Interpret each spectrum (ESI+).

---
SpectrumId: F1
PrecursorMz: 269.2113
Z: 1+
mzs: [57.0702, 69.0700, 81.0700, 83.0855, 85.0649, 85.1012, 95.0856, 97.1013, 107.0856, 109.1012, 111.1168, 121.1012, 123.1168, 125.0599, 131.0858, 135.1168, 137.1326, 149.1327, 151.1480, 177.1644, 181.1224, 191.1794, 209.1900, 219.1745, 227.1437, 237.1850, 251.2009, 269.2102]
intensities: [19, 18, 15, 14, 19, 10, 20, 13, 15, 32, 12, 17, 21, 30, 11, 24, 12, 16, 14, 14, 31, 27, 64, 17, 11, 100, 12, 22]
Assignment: Ion formula C16H29O3+; adduct and structure open. (p = 0.99). Retention time: 22.2 min.
Annotated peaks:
- 57.0702 C4H9+
- 69.0700 C5H9+
- 81.0700 C6H9+
- 83.0855 C6H11+
- 85.0649 C5H9O+
- 85.1012 C6H13+
- 95.0856 C7H11+
- 97.1013 C7H13+
- 107.0856 C8H11+
- 109.1012 C8H13+
- 111.1168 C8H15+
- 121.1012 C9H13+
- 123.1168 C9H15+
- 125.0599 C7H9O2+
- 131.0858 C10H11+
- 135.1168 C10H15+
- 137.1326 C10H17+
- 149.1327 C11H17+
- 151.1480 C11H19+
- 177.1644 C13H21+ loss of C3H8O3
- 181.1224 C11H17O2+ loss of C5H12O
- 191.1794 C14H23+ loss of C2H6O3
- 209.1900 C14H25O+ loss of C2H4O2
- 219.1745 C15H23O+ loss of CH6O2
- 237.1850 C15H25O2+ loss of CH4O
- 251.2009 C16H27O2+ loss of H2O
- 269.2102 C16H29O3+ (precursor)

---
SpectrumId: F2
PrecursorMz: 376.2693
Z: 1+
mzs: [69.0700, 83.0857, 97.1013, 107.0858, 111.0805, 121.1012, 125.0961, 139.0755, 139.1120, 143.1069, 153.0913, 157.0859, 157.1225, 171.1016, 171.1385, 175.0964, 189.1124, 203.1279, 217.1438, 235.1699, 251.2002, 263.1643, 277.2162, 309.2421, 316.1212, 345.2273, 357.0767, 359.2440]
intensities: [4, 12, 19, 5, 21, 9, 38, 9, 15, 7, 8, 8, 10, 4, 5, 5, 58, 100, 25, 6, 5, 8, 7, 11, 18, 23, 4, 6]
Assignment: C19H38NO6+; most likely C19H34O6 as [M+NH4]+. No structure assigned. (p = 0.86). Retention time: 22.2 min.
Annotated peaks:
- 69.0700 C5H9+
- 83.0857 C6H11+
- 97.1013 C7H13+
- 107.0858 C8H11+
- 111.0805 C7H11O+
- 121.1012 C9H13+
- 125.0961 C8H13O+
- 139.0755 C8H11O2+
- 139.1120 C9H15O+
- 143.1069 C8H15O2+
- 153.0913 C9H13O2+
- 157.0859 C8H13O3+
- 157.1225 C9H17O2+
- 171.1385 C10H19O2+
- 175.0964 C8H15O4+
- 189.1124 C9H17O4+
- 203.1279 C10H19O4+
- 217.1438 C11H21O4+
- 251.2002 C16H27O2+
- 263.1643 C16H23O3+
- 277.2162 C18H29O2+ loss of CH9NO4
- 345.2273 C18H33O6+ loss of CH5N
- 359.2440 C19H35O6+ loss of NH3

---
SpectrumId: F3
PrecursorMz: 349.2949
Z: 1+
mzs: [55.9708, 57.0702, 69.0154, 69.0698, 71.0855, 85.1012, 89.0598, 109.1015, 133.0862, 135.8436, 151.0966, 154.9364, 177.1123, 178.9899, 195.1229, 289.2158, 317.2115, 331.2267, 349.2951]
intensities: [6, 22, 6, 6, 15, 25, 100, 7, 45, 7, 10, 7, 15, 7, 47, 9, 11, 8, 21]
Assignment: C19H41O5+; most likely C19H40O5 as [M+H]+. No structure assigned. Likely class: Organooxygen compounds. (p = 0.95). Retention time: 22.3 min.
Annotated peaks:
- 57.0702 C4H9+
- 69.0698 C5H9+
- 71.0855 C5H11+
- 85.1012 C6H13+
- 109.1015 C8H13+
- 151.0966 C6H15O4+
- 195.1229 C8H19O5+
- 349.2951 C19H41O5+ (precursor)
Possible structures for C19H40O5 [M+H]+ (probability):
- 2-[2-[2-(2-undecoxyethoxy)ethoxy]ethoxy]ethanol, CCCCCCCCCCCOCCOCCOCCOCCO 0.30
- 2-[2-[2-[2-(3-methyldecoxy)ethoxy]ethoxy]ethoxy]ethanol, CCCCCCCC(C)CCOCCOCCOCCOCCO 0.06
- 2-[2-[2-[2-(2-methyldecoxy)ethoxy]ethoxy]ethoxy]ethanol, CCCCCCCCC(C)COCCOCCOCCOCCO 0.05
- 2-[2-[2-[2-(9-methyldecoxy)ethoxy]ethoxy]ethoxy]ethanol, CC(C)CCCCCCCCOCCOCCOCCOCCO 0.04
- 2-[2-[2-[2-(4-methyldecoxy)ethoxy]ethoxy]ethoxy]ethanol, CCCCCCC(C)CCCOCCOCCOCCOCCO 0.03
- something else 0.52

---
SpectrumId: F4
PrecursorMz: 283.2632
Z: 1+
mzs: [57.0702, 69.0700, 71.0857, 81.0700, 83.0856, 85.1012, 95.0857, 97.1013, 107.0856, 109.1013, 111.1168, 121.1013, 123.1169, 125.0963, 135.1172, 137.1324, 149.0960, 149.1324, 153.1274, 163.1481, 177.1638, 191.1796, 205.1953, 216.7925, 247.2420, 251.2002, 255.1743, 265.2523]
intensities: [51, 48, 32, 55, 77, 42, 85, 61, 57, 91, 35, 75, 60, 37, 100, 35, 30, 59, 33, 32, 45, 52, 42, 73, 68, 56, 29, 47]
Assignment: Ion formula C18H35O2+; adduct and structure open. (p = 1.00). Retention time: 22.4 min.
Annotated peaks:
- 57.0702 C4H9+
- 69.0700 C5H9+
- 71.0857 C5H11+
- 81.0700 C6H9+
- 83.0856 C6H11+
- 85.1012 C6H13+
- 95.0857 C7H11+
- 97.1013 C7H13+
- 107.0856 C8H11+
- 109.1013 C8H13+
- 111.1168 C8H15+
- 121.1013 C9H13+
- 123.1169 C9H15+
- 125.0963 C8H13O+
- 135.1172 C10H15+
- 137.1324 C10H17+
- 149.1324 C11H17+
- 153.1274 C10H17O+
- 205.1953 C15H25+ loss of C3H10O2
- 247.2420 C18H31+ loss of 2 H2O
- 265.2523 C18H33O+ loss of H2O

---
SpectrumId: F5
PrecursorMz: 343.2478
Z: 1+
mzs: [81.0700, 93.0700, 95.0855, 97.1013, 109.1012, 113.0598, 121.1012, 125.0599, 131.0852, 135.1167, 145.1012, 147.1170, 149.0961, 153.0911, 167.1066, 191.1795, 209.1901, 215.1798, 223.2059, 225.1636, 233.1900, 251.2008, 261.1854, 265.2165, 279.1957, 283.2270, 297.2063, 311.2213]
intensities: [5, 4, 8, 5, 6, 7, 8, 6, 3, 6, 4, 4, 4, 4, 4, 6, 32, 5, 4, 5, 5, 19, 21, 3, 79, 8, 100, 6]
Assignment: C19H35O5+; most likely C19H34O5 as [M+H]+. No structure assigned. (p = 0.92). Retention time: 22.4 min.
Annotated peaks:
- 81.0700 C6H9+
- 95.0855 C7H11+
- 97.1013 C7H13+
- 109.1012 C8H13+
- 113.0598 C6H9O2+
- 121.1012 C9H13+
- 125.0599 C7H9O2+
- 135.1167 C10H15+
- 145.1012 C11H13+
- 153.0911 C9H13O2+
- 191.1795 C14H23+
- 209.1901 C14H25O+
- 215.1798 C16H23+
- 223.2059 C15H27O+
- 225.1636 C17H21+
- 233.1900 C16H25O+
- 251.2008 C16H27O2+ loss of C3H8O3
- 261.1854 C17H25O2+ loss of C2H10O3
- 279.1957 C17H27O3+ loss of C2H8O2
- 283.2270 C17H31O3+ loss of C2H4O2
- 297.2063 C17H29O4+ loss of C2H6O
- 311.2213 C18H31O4+ loss of CH4O

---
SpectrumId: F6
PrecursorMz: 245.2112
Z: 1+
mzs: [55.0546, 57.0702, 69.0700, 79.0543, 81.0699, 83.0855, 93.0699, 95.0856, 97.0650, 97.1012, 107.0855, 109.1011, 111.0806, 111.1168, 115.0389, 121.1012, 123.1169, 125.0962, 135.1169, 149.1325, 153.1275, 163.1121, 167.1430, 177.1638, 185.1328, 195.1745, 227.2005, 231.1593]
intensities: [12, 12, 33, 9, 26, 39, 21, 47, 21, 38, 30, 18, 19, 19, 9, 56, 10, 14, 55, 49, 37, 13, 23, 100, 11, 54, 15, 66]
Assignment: C14H29O3+; most likely C14H28O3 as [M+H]+. No structure assigned. (p = 0.99). Retention time: 22.4 min.
Annotated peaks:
- 55.0546 C4H7+
- 57.0702 C4H9+
- 69.0700 C5H9+
- 79.0543 C6H7+
- 81.0699 C6H9+
- 83.0855 C6H11+
- 93.0699 C7H9+
- 95.0856 C7H11+
- 97.0650 C6H9O+
- 97.1012 C7H13+
- 107.0855 C8H11+
- 109.1011 C8H13+
- 111.0806 C7H11O+
- 111.1168 C8H15+
- 121.1012 C9H13+
- 123.1169 C9H15+
- 125.0962 C8H13O+
- 149.1325 C11H17+ loss of C3H12O3
- 167.1430 C11H19O+ loss of C3H10O2
- 177.1638 C13H21+ loss of CH8O3
- 195.1745 C13H23O+ loss of CH6O2
- 227.2005 C14H27O2+ loss of H2O

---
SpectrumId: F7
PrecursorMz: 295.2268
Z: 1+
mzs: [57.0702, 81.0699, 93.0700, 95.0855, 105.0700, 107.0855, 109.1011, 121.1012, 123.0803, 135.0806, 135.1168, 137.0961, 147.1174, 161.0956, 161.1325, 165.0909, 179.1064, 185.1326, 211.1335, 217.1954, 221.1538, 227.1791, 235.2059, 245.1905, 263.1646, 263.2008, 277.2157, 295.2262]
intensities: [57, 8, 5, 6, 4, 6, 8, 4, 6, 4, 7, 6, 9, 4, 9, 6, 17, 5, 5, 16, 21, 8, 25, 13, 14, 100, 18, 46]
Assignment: Ion formula C18H31O3+; adduct and structure open. (p = 1.00). Retention time: 22.4 min.
Annotated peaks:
- 57.0702 C4H9+
- 81.0699 C6H9+
- 93.0700 C7H9+
- 95.0855 C7H11+
- 105.0700 C8H9+
- 107.0855 C8H11+
- 109.1011 C8H13+
- 121.1012 C9H13+
- 123.0803 C8H11O+
- 135.0806 C9H11O+
- 135.1168 C10H15+
- 137.0961 C9H13O+
- 147.1174 C11H15+
- 161.0956 C11H13O+
- 161.1325 C12H17+
- 165.0909 C10H13O2+
- 179.1064 C11H15O2+
- 211.1335 C12H19O3+ loss of C6H12
- 217.1954 C16H25+ loss of C2H6O3
- 221.1538 C14H21O2+ loss of C4H10O
- 227.1791 C17H23+ loss of CH8O3
- 235.2059 C16H27O+ loss of C2H4O2
- 245.1905 C17H25O+ loss of CH6O2
- 263.2008 C17H27O2+ loss of CH4O
- 277.2157 C18H29O2+ loss of H2O
- 295.2262 C18H31O3+ (precursor)

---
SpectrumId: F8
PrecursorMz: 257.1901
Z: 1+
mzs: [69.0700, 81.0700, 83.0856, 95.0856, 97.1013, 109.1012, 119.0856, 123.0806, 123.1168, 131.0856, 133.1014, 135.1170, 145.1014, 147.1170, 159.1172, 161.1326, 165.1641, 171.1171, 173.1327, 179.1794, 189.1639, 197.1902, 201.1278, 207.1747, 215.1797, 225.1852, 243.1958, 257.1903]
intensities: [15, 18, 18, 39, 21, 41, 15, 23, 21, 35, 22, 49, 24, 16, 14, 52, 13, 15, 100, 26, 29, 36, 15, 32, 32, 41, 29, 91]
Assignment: Ion formula C18H25O+; adduct and structure open. (p = 1.00). Retention time: 22.5 min.
Annotated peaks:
- 69.0700 C5H9+
- 81.0700 C6H9+
- 83.0856 C6H11+
- 95.0856 C7H11+
- 97.1013 C7H13+
- 109.1012 C8H13+
- 119.0856 C9H11+
- 123.0806 C8H11O+
- 123.1168 C9H15+
- 131.0856 C10H11+
- 133.1014 C10H13+
- 135.1170 C10H15+
- 145.1014 C11H13+
- 147.1170 C11H15+
- 159.1172 C12H15+ loss of C6H10O
- 161.1326 C12H17+ loss of C6H8O
- 165.1641 C12H21+ loss of C6H4O
- 171.1171 C13H15+ loss of C5H10O
- 173.1327 C13H17+ loss of C5H8O
- 189.1639 C14H21+ loss of C4H4O
- 201.1278 C14H17O+ loss of C4H8
- 207.1747 C14H23O+ loss of C4H2
- 215.1797 C16H23+ loss of C2H2O
- 257.1903 C18H25O+ (precursor)

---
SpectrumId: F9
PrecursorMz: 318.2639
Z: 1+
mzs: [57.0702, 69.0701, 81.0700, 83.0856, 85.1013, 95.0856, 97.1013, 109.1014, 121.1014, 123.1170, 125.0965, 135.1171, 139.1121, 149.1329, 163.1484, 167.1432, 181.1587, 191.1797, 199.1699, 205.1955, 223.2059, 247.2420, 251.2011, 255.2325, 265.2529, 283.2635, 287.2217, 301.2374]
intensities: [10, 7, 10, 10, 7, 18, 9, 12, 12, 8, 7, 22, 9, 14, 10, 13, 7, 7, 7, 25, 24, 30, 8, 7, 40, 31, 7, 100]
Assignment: C17H36NO4+; most likely C17H32O4 as [M+NH4]+. No structure assigned. (p = 0.99). Retention time: 22.5 min.
Annotated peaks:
- 57.0702 C4H9+
- 69.0701 C5H9+
- 81.0700 C6H9+
- 83.0856 C6H11+
- 85.1013 C6H13+
- 95.0856 C7H11+
- 97.1013 C7H13+
- 109.1014 C8H13+
- 121.1014 C9H13+
- 123.1170 C9H15+
- 125.0965 C8H13O+
- 135.1171 C10H15+
- 139.1121 C9H15O+
- 149.1329 C11H17+
- 163.1484 C12H19+
- 167.1432 C11H19O+
- 191.1797 C14H23+
- 199.1699 C12H23O2+
- 205.1955 C15H25+
- 223.2059 C15H27O+ loss of C2H9NO3
- 251.2011 C16H27O2+ loss of CH9NO2
- 255.2325 C16H31O2+ loss of CH5NO2
- 287.2217 C16H31O4+ loss of CH5N
- 301.2374 C17H33O4+ loss of NH3

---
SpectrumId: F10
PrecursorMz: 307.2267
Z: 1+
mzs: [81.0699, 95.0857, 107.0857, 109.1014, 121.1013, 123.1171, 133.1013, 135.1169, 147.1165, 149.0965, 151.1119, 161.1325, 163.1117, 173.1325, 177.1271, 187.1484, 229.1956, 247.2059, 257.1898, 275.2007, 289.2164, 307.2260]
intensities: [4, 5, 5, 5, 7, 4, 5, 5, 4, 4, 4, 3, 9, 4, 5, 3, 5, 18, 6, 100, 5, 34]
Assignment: C19H31O3+; most likely C19H30O3 as [M+H]+. No structure assigned. (p = 0.89). Retention time: 22.5 min.
Annotated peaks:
- 95.0857 C7H11+
- 107.0857 C8H11+
- 109.1014 C8H13+
- 121.1013 C9H13+
- 133.1013 C10H13+
- 135.1169 C10H15+
- 151.1119 C10H15O+
- 163.1117 C11H15O+
- 173.1325 C13H17+
- 177.1271 C12H17O+
- 229.1956 C17H25+ loss of C2H6O3
- 247.2059 C17H27O+ loss of C2H4O2
- 257.1898 C18H25O+ loss of CH6O2
- 275.2007 C18H27O2+ loss of CH4O
- 289.2164 C19H29O2+ loss of H2O
- 307.2260 C19H31O3+ (precursor)

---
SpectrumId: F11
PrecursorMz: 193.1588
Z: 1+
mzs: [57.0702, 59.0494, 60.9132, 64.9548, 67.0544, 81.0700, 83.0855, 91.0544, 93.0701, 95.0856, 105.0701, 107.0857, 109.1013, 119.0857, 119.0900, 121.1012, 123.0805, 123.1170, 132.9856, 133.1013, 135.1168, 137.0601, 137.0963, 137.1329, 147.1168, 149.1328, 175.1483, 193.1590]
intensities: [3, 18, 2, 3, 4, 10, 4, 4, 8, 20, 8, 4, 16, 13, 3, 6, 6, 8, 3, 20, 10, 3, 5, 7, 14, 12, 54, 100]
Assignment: Ion formula C13H21O+; adduct and structure open. (p = 1.00). Retention time: 22.6 min.
Annotated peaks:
- 57.0702 C4H9+
- 59.0494 C3H7O+
- 67.0544 C5H7+
- 81.0700 C6H9+
- 83.0855 C6H11+
- 91.0544 C7H7+
- 93.0701 C7H9+
- 95.0856 C7H11+ loss of C6H10O
- 105.0701 C8H9+ loss of C5H12O
- 107.0857 C8H11+ loss of C5H10O
- 109.1013 C8H13+ loss of C5H8O
- 119.0857 C9H11+ loss of C4H10O
- 121.1012 C9H13+ loss of C4H8O
- 123.0805 C8H11O+ loss of C5H10
- 123.1170 C9H15+ loss of C4H6O
- 133.1013 C10H13+ loss of C3H8O
- 135.1168 C10H15+ loss of C3H6O
- 137.0963 C9H13O+ loss of C4H8
- 137.1329 C10H17+ loss of C3H4O
- 147.1168 C11H15+ loss of C2H6O
- 149.1328 C11H17+ loss of C2H4O
- 175.1483 C13H19+ loss of H2O
- 193.1590 C13H21O+ (precursor)

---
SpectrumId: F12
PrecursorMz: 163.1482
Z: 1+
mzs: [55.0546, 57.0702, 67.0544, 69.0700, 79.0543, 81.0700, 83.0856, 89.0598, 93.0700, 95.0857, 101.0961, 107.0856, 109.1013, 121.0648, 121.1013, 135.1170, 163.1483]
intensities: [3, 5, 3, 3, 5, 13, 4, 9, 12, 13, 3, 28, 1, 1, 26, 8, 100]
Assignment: Ion formula C12H19+; adduct and structure open. (p = 1.00). Retention time: 22.6 min.
Annotated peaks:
- 55.0546 C4H7+
- 57.0702 C4H9+
- 67.0544 C5H7+ loss of C7H12
- 69.0700 C5H9+ loss of C7H10
- 79.0543 C6H7+ loss of C6H12
- 81.0700 C6H9+ loss of C6H10
- 83.0856 C6H11+ loss of C6H8
- 93.0700 C7H9+ loss of C5H10
- 95.0857 C7H11+ loss of C5H8
- 107.0856 C8H11+ loss of C4H8
- 121.1013 C9H13+ loss of C3H6
- 135.1170 C10H15+ loss of C2H4
- 163.1483 C12H19+ (precursor)

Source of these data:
Listed for the study as a whole: Synechococcus, environmental samples
Instrument: Q Exactive HF
Preparation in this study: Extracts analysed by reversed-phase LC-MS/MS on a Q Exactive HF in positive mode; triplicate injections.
Run details: material: marine dissolved organic matter; method: positive mode LC-MS/MS, Q Exactive HF
Study: DOM Interlab-LCMS 2021 - Lab24
Tags: InterLab Study, DOM
